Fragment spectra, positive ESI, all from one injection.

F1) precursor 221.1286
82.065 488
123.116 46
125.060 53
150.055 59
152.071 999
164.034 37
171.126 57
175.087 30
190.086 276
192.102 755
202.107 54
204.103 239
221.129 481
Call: The ion is C12H17N2O2+. Confidence 0.98. Elutes at 1.4 min.

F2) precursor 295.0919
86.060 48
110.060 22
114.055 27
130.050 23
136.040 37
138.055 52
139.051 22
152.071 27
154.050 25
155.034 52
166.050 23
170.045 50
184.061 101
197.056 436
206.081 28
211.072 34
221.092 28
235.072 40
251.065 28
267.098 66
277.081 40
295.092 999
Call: The ion is C13H15N2O6+. Confidence 0.99. Elutes at 1.5 min.

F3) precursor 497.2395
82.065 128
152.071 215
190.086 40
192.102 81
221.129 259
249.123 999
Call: The ion is C26H33N4O6+. Confidence 0.97. Elutes at 1.4 min.

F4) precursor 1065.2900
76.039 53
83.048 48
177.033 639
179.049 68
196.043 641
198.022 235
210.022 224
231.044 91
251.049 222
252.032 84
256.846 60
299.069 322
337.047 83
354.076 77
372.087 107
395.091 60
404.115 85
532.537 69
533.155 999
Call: Unknown. Elutes at 1.4 min.

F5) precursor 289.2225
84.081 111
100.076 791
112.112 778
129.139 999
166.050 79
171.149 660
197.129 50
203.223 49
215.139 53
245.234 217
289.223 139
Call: Ion C13H29N4O3+, likely [M+H]+ of C13H28N4O3; structure open. Class: Carboxylic acids and derivatives. Confidence 0.93. Elutes at 1.4 min.
Candidates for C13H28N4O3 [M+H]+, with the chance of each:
  NCCCNCCCCNCCCNC(=O)CC(=O)O (in silico) 0.19
  not listed 0.81

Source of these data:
Source: Zea mays, Bacillus subtilis
Mass spectrometer: Q-Exactive
Preparation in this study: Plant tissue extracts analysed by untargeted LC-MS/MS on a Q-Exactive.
Time: time point T4
Material: sprout
Data set: Corn Time Laps II
Repository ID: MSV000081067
